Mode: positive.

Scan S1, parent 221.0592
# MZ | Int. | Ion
107.0606 | 7 | 
108.0684 | 29 | 
159.0789 | 11 | 
169.0631 | 10 | 
170.0709 | 7 | 
174.9849 | 5 | 
175.0874 | 5 | 
185.0824 | 120 | C10H9N4+
186.0901 | 354 | C10H10N4+•
204.0328 | 5 | 
221.0591 | 1000 | C10H10ClN4+ (precursor)
C10H10ClN4+; most likely C10H9ClN4 as [M+H]+. No structure assigned. (p = 0.98). Retention time: 70 s.
Candidates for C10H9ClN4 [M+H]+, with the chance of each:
4-N-(6-chloropyridazin-3-yl)benzene-1,4-diamine, Nc1ccc(Nc2ccc(Cl)nn2)cc1: 0.15
4-N-(5-chloropyrimidin-2-yl)benzene-1,4-diamine, Nc1ccc(Nc2ncc(Cl)cn2)cc1: 0.04
Nc1ccc(Nc2nccc(Cl)n2)cc1 (in silico): 0.03
something else: 0.78

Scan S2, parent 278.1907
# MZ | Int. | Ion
55.9350 | 22 | 
77.9739 | 9 | 
84.0811 | 80 | C5H10N+
91.0543 | 295 | C7H7+
105.0700 | 247 | C8H9+
117.0699 | 234 | C9H9+
129.0700 | 17 | C10H9+
141.0701 | 12 | 
155.0859 | 89 | C12H11+
169.9330 | 15 | 
178.0771 | 20 | 
179.0851 | 18 | C14H11+
183.9123 | 55 | 
185.9275 | 16 | 
191.0857 | 127 | C15H11+
193.1011 | 17 | C15H13+
195.9122 | 20 | 
201.9231 | 14 | 
204.0945 | 15 | 
205.1016 | 50 | C16H13+
213.9230 | 255 | 
218.1089 | 57 | C17H14+•
231.9332 | 30 | 
233.1327 | 349 | C18H17+
236.9401 | 51 | 
255.2834 | 10 | 
267.8724 | 10 | 
278.1907 | 1000 | C20H24N+ (precursor)
Ion formula C20H24N+; adduct and structure open. Class: Dibenzocycloheptenes. (p = 1.00). Retention time: 71 s.

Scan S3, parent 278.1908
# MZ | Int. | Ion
55.9350 | 38 | 
58.0656 | 32 | C3H8N+
64.9735 | 12 | 
84.0808 | 56 | C5H10N+
91.0543 | 262 | C7H7+
105.0700 | 226 | C8H9+
117.0700 | 221 | C9H9+
129.0702 | 27 | C10H9+
133.9064 | 14 | 
141.0691 | 15 | 
142.0614 | 15 | 
155.0859 | 69 | C12H11+
169.9327 | 19 | 
178.0782 | 21 | 
179.0857 | 18 | C14H11+
183.9121 | 89 | 
191.0855 | 121 | C15H11+
195.9118 | 36 | 
201.9233 | 25 | 
205.1017 | 54 | C16H13+
213.9229 | 373 | 
218.1098 | 71 | C17H14+•
231.9333 | 59 | 
233.0167 | 15 | 
233.1327 | 388 | C18H17+
236.9391 | 73 | 
278.1908 | 1000 | C20H24N+ (precursor)
Ion formula C20H24N+; adduct and structure open. Class: Dibenzocycloheptenes. (p = 1.00). Retention time: 92 s.

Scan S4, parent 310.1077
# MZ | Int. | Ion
210.0549 | 31 | C13H8NO2+
210.0914 | 14 | C14H12NO+
238.0865 | 175 | C15H12NO2+
238.1109 | 7 | 
282.0764 | 320 | C16H12NO4+
310.1077 | 1000 | C18H16NO4+ (precursor)
Best ion formula, uncertain: C18H16NO4+. (p = 0.58). Retention time: 229 s.

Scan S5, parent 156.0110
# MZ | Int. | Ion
55.0184 | 13 | 
65.0391 | 232 | C5H5+
68.0499 | 153 | C4H6N+
71.0689 | 12 | 
72.9377 | 15 | 
78.0341 | 24 | 
79.0182 | 28 | 
80.0498 | 27 | 
92.0496 | 759 | C6H6N+
96.0444 | 29 | 
108.0445 | 1000 | C6H6NO+
110.0602 | 294 | 
113.9638 | 22 | 
114.9659 | 17 | 
120.0559 | 19 | 
128.0901 | 20 | 
156.0116 | 86 | C6H6NO2S+ (precursor)
[M+H-H2O]+ of C6H7NO3S: Sulfanilic acid, Nc1ccc(S(=O)(=O)O)cc1, or an isomer much like it. Class: Benzene and substituted derivatives. (p = 0.93). Retention time: 261 s.
Candidates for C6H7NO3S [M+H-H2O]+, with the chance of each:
Sulfanilic acid, Nc1ccc(S(=O)(=O)O)cc1: 0.49
something else: 0.51

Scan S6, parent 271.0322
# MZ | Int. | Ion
65.0390 | 17 | 
68.0499 | 30 | 
92.0496 | 140 | C6H6N+ (piece *c1ccc(N)cc1)
108.0445 | 314 | C6H6NO+
110.0602 | 25 | C6H8NO+
116.0278 | 27 | C3H6N3S+
156.0115 | 1000 | C6H6NO2S+ (piece *S(=O)(=O)c1ccc(N)cc1)
271.0320 | 135 | C9H11N4O2S2+ (precursor)
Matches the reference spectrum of sulfamethizole. Formula C9H10N4O2S2, ion [M+H]+, structure Cc1nnc(NS(=O)(=O)c2ccc(N)cc2)s1. Compound class: Benzenoids / Benzene and substituted derivatives. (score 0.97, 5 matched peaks). Retention time: 268 s.

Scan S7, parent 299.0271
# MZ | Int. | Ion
54.9231 | 16 | 
58.9612 | 12 | 
65.0391 | 136 | C5H5+
93.0337 | 137 | C6H5O+
97.0609 | 15 | 
108.0446 | 70 | C6H6NO+
116.0277 | 215 | C3H6N3S+
120.0446 | 254 | C7H6NO+
136.0395 | 307 | C7H6NO2+
138.0549 | 116 | C7H8NO2+
148.0505 | 288 | C7H6N3O+
184.0065 | 1000 | C7H6NO3S+
299.0270 | 447 | C10H11N4O3S2+ (precursor)
C10H11N4O3S2+; most likely C10H10N4O3S2 as [M+H]+. No structure assigned. Class: Benzene and substituted derivatives. (p = 1.00). Retention time: 293 s.
Candidates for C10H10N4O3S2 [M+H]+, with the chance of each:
Cc1nnc(NS(=O)(=O)c2ccc(NC=O)cc2)s1 (in silico): 0.22
something else: 0.78

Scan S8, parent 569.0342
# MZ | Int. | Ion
65.0390 | 11 | 
68.0498 | 18 | 
92.0495 | 101 | C6H6N+
108.0445 | 210 | C6H6NO+
130.0167 | 28 | 
156.0115 | 1000 | 
285.0211 | 560 | 
Ion formula C20H19Cl2N8O4S2+; adduct and structure open. Class: Benzene and substituted derivatives. (p = 1.00). Retention time: 299 s.

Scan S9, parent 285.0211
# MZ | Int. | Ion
65.0390 | 18 | C5H5+
68.0499 | 21 | C4H6N+
92.0496 | 238 | C6H6N+ (piece *c1ccc(N)cc1)
108.0445 | 372 | C6H6NO+
110.0601 | 19 | C6H8NO+
130.0168 | 34 | C4H5ClN3+ (piece *Nc1ccc(Cl)nn1)
156.0115 | 1000 | C6H6NO2S+ (piece *S(=O)(=O)c1ccc(N)cc1)
285.0211 | 155 | C10H10ClN4O2S+ (precursor)
Sulfachloropyridazine, C10H9ClN4O2S, [M+H]+, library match (level 2). SMILES Nc1ccc(S(=O)(=O)Nc2ccc(Cl)nn2)cc1. Class: Benzenoids / Benzene and substituted derivatives. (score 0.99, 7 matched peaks). Retention time: 301 s.

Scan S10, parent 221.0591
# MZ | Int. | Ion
107.0602 | 8 | 
108.0682 | 27 | 
169.0635 | 12 | 
170.0713 | 5 | 
185.0824 | 127 | C10H9N4+
186.0902 | 353 | C10H10N4+•
221.0591 | 1000 | C10H10ClN4+ (precursor)
C10H10ClN4+; most likely C10H9ClN4 as [M+H]+. No structure assigned. (p = 0.98). Retention time: 302 s.
Candidates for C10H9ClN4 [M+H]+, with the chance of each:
4-N-(6-chloropyridazin-3-yl)benzene-1,4-diamine, Nc1ccc(Nc2ccc(Cl)nn2)cc1: 0.18
4-N-(5-chloropyrimidin-2-yl)benzene-1,4-diamine, Nc1ccc(Nc2ncc(Cl)cn2)cc1: 0.04
Nc1ccc(Nc2nccc(Cl)n2)cc1 (in silico): 0.03
something else: 0.75

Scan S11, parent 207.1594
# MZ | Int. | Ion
55.0548 | 172 | C4H7+
57.0704 | 213 | C4H9+ (piece *CCCC)
59.0496 | 13 | 
73.0651 | 25 | 
83.0858 | 70 | C6H11+
89.0599 | 1000 | C4H9O2+ (piece *CCOCCO)
101.0962 | 110 | C6H13O+ (piece *CCOCCCC)
107.0705 | 18 | 
115.9642 | 36 | 
120.0811 | 79 | 
121.0915 | 12 | 
133.0860 | 147 | C6H13O3+ (piece *CCOCCOCCO)
151.0966 | 74 | C6H15O4+ (piece *OCCOCCOCCO)
166.0864 | 23 | 
Best structure, with high confidence: Triethylene glycol monobutyl ether, CCCCOCCOCCOCCO (C10H22O4, [M+H]+). Class: Organooxygen compounds. (p = 0.91). Retention time: 327 s.
Candidates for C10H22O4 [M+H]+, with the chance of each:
Triethylene glycol monobutyl ether, CCCCOCCOCCOCCO: 0.91
something else: 0.09

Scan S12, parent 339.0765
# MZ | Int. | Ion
65.0389 | 21 | C5H5+
73.8959 | 14 | 
74.0069 | 14 | 
93.0335 | 36 | C6H5O+
120.0445 | 67 | C7H6NO+
126.0658 | 24 | C5H8N3O+
136.0394 | 77 | C7H6NO2+
148.0504 | 69 | C7H6N3O+
154.0613 | 153 | C6H8N3O2+
155.0692 | 297 | C6H9N3O2+•
156.0769 | 348 | C6H10N3O2+
162.0662 | 23 | C8H8N3O+
184.0066 | 146 | C7H6NO3S+
198.0224 | 32 | C8H8NO3S+
201.0528 | 35 | 
218.0233 | 30 | C6H8N3O4S+
273.0989 | 84 | C13H13N4O3+
307.8879 | 21 | 
332.2854 | 21 | 
339.0764 | 1000 | C13H15N4O5S+ (precursor)
C13H15N4O5S+; most likely C13H14N4O5S as [M+H]+. No structure assigned. Class: Benzene and substituted derivatives. (p = 1.00). Retention time: 386 s.
Candidates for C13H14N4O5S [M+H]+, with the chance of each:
COc1cc(NS(=O)(=O)c2ccc(NC=O)cc2)nc(OC)n1: 0.49
COc1cc(OC)nc(NS(=O)(=O)c2ccc(NC=O)cc2)n1 (in silico): 0.06
something else: 0.45

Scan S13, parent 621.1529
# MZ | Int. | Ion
59.0430 | 14 | 
92.0496 | 27 | 
98.0508 | 13 | 
108.0444 | 116 | C6H6NO+
154.0614 | 13 | 
155.0690 | 17 | 
156.0115 | 230 | C6H6NO2S+
156.0770 | 268 | C6H10N3O2+
182.8417 | 14 | 
218.0236 | 45 | 
230.0818 | 14 | 
245.1029 | 76 | 
311.0811 | 1000 | 
366.9976 | 15 | 
481.1915 | 17 | 
Ion formula C24H29N8O8S2+; adduct and structure open. Class: Benzene and substituted derivatives. (p = 0.98). Retention time: 396 s.

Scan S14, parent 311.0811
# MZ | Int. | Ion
65.0390 | 10 | C5H5+
68.0499 | 19 | 
92.0495 | 198 | C6H6N+
93.0575 | 11 | 
108.0445 | 332 | C6H6NO+
110.0603 | 11 | C6H8NO+
127.0504 | 21 | C5H7N2O2+
154.0613 | 27 | C6H8N3O2+
155.0690 | 48 | 
156.0115 | 604 | C6H6NO2S+
156.0770 | 677 | C6H10N3O2+
173.0586 | 25 | 
218.0233 | 117 | C6H8N3O4S+
230.0802 | 31 | 
245.1036 | 173 | C12H13N4O2+
311.0812 | 1000 | C12H15N4O4S+ (precursor)
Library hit: Sulfadimethoxine; C12H14N4O4S; [M+H]+; O=S(=O)(Nc1cc(OC)nc(OC)n1)c1ccc(N)cc1. Could also be Sulfadoxine (COc1ncnc(NS(=O)(=O)c2ccc(N)cc2)c1OC). Compound class: Benzenoids > Benzene and substituted derivatives. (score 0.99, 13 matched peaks). Retention time: 396 s.

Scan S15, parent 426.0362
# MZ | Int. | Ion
57.9427 | 11 | 
73.1004 | 14 | 
92.0492 | 34 | 
93.0572 | 35 | 
95.9915 | 13 | 
108.0446 | 177 | C6H6NO+
116.0277 | 72 | C3H6N3S+
132.0952 | 20 | 
140.0166 | 20 | 
156.0115 | 1000 | C6H6NO2S+
156.0806 | 90 | C11H10N+
166.0658 | 27 | 
183.0915 | 35 | 
247.0530 | 56 | C12H11N2O2S+
263.0481 | 21 | 
311.0157 | 62 | C12H11N2O4S2+
329.0265 | 326 | 
426.0371 | 56 | C15H16N5O4S3+ (precursor)
C15H16N5O4S3+; most likely C15H15N5O4S3 as [M+H]+. No structure assigned. Class: Benzene and substituted derivatives. (p = 1.00). Retention time: 415 s.
Candidates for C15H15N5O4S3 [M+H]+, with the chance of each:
Cc1nnc(NS(=O)(=O)c2ccc(NS(=O)(=O)c3ccc(N)cc3)cc2)s1 (in silico): 0.22
something else: 0.78

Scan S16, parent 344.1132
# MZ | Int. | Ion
194.9670 | 13 | 
214.0856 | 14 | 
270.0763 | 317 | C15H12NO4+
288.0870 | 128 | C15H14NO5+
298.0712 | 111 | C16H12NO5+
316.0819 | 1000 | C16H14NO6+
326.2292 | 12 | 
344.1127 | 33 | C18H18NO6+ (precursor)
Best ion formula, uncertain: C18H18NO6+. (p = 0.74). Retention time: 422 s.

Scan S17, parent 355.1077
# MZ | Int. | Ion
72.0448 | 31 | 
85.0651 | 21 | 
105.9026 | 15 | 
106.0654 | 39 | 
108.0442 | 25 | 
145.0766 | 22 | 
156.0114 | 38 | 
161.0709 | 19 | 
167.0274 | 16 | 
168.0770 | 54 | C7H10N3O2+
174.1033 | 30 | 
186.0668 | 38 | 
187.0741 | 27 | 
200.0826 | 78 | C11H10N3O+
202.0977 | 17 | 
225.0773 | 25 | 
227.0928 | 22 | 
229.0721 | 30 | 
242.0928 | 49 | C13H12N3O2+
243.0878 | 151 | C12H11N4O2+
244.0956 | 202 | C12H12N4O2+•
257.1036 | 135 | C13H13N4O2+
259.0909 | 31 | 
259.1194 | 1000 | C13H15N4O2+
305.0352 | 33 | 
305.0707 | 896 | C13H13N4O3S+
323.0818 | 83 | C13H15N4O4S+
C14H19N4O5S+; most likely C14H18N4O5S as [M+H]+. No structure assigned. (p = 0.96). Retention time: 447 s.

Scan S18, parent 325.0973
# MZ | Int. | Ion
92.0495 | 140 | C6H6N+
100.0715 | 24 | 
108.0445 | 325 | C6H6NO+
142.0613 | 410 | C5H8N3O2+
156.0115 | 1000 | C6H6NO2S+
169.0843 | 39 | 
170.0928 | 268 | C7H12N3O2+
204.0078 | 36 | 
231.0876 | 66 | C11H11N4O2+
257.9080 | 29 | 
259.1187 | 37 | 
297.0659 | 225 | C11H13N4O4S+
325.0971 | 945 | C13H17N4O4S+ (precursor)
C13H17N4O4S+; most likely C13H16N4O4S as [M+H]+. No structure assigned. Class: Benzene and substituted derivatives. (p = 1.00). Retention time: 448 s.
Candidates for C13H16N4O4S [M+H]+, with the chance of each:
CCOc1nc(NS(=O)(=O)c2ccc(N)cc2)cc(OC)n1 (in silico): 0.09
CCOc1cc(NS(=O)(=O)c2ccc(N)cc2)nc(OC)n1 (in silico): 0.05
CCOc1cc(OC)nc(NS(=O)(=O)c2ccc(N)cc2)n1 (in silico): 0.03
something else: 0.83

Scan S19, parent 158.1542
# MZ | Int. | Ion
51.9412 | 6 | 
57.0705 | 55 | C4H9+
70.0654 | 28 | C4H8N+
72.0811 | 161 | C4H10N+
74.0602 | 6 | 
78.9974 | 11 | 
79.0216 | 28 | 
80.0205 | 7 | 
80.0250 | 8 | 
87.0918 | 15 | 
97.0077 | 18 | 
98.0966 | 78 | C6H12N+
99.9880 | 6 | 
102.0915 | 316 | C5H12NO+
106.9921 | 58 | 
112.0755 | 7 | 
112.1123 | 13 | C7H14N+
113.0597 | 11 | 
115.1228 | 14 | 
116.1072 | 15 | C6H14NO+
125.0025 | 47 | 
141.1388 | 40 | 
158.1542 | 1000 | C9H20NO+ (precursor)
C9H20NO+; most likely C9H19NO as [M+H]+. No structure assigned. (p = 0.97). Retention time: 498 s.
Candidates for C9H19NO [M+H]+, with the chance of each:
N,N-dibutylformamide, CCCCN(C=O)CCCC: 0.14
3-methyl-N-(2-methylpropyl)butanamide, CC(C)CNC(=O)CC(C)C: 0.04
something else: 0.82

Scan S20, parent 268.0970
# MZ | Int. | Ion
67.0222 | 6 | 
184.1122 | 31 | C13H14N+
212.1072 | 104 | C14H14NO+
227.1395 | 5 | 
240.1020 | 12 | C15H14NO2+
268.0971 | 1000 | C16H14NO3+ (precursor)
Ion formula C16H14NO3+; adduct and structure open. Class: Coumarins and derivatives. (p = 1.00). Retention time: 551 s.
Candidates, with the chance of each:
Coumarin 343, O=C(O)c1cc2cc3c4c(c2oc1=O)CCCN4CCC3 as [M+H-H2O]+: 0.30
Cc1cc(=O)oc2c1c(=O)n1c3c(cccc23)CCC1 as [M+H]+: 0.04
something else: 0.66

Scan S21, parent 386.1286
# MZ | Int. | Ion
50.9160 | 14 | 
89.9503 | 20 | 
92.0494 | 35 | C6H6N+
106.0654 | 55 | C7H8N+
108.0443 | 54 | C6H6NO+
156.0118 | 104 | C6H6NO2S+
215.0934 | 44 | C11H11N4O+
229.1084 | 528 | C12H13N4O+
230.1166 | 258 | C12H14N4O+•
231.1246 | 279 | C12H15N4O+
245.1035 | 39 | 
293.0712 | 40 | C12H13N4O3S+
311.0814 | 40 | 
320.1512 | 54 | 
386.1285 | 1000 | C18H20N5O3S+ (precursor)
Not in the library, but it fragments like Sulfapyrazole (Cc1cc(NS(=O)(=O)c2ccc(N)cc2)n(-c2ccccc2)n1) offset by +57.0215 = +C2H3NO. Likely C18H19N5O3S, observed as [M+H]+. Treat the relationship as a lead only. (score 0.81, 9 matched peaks). Retention time: 578 s.

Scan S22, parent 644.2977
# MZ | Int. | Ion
268.0971 | 1000 | C16H14NO3+
286.1077 | 258 | C16H16NO4+
314.1390 | 284 | C18H20NO4+
Ion formula C36H42N3O8+; adduct and structure open. This ion alone may not settle the call. (p = 0.96). Retention time: 602 s.

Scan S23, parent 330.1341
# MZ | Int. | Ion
59.0140 | 11 | 
76.9473 | 13 | 
211.9805 | 13 | 
220.0245 | 17 | 
284.0921 | 1000 | C16H14NO4+
302.1028 | 517 | C16H16NO5+
302.1372 | 19 | 
C18H20NO5+; most likely C18H19NO5 as [M+H]+. No structure assigned. (p = 0.87). Retention time: 605 s.

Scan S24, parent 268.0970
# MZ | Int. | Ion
184.1120 | 19 | C13H14N+
212.1072 | 108 | C14H14NO+
227.1394 | 6 | 
240.1006 | 10 | 
268.0972 | 1000 | C16H14NO3+ (precursor)
Ion formula C16H14NO3+; adduct and structure open. Class: Coumarins and derivatives. (p = 1.00). Retention time: 610 s.
Candidates, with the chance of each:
Coumarin 343, O=C(O)c1cc2cc3c4c(c2oc1=O)CCCN4CCC3 as [M+H-H2O]+: 0.30
Cc1cc(=O)oc2c1c(=O)n1c3c(cccc23)CCC1 as [M+H]+: 0.04
something else: 0.66

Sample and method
Instrument: Q Exactive
Preparation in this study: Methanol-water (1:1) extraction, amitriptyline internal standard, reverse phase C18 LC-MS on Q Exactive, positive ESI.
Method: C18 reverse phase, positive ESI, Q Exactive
Run type: pooled QC
Data set: Bacteroides thetaiotaomicron
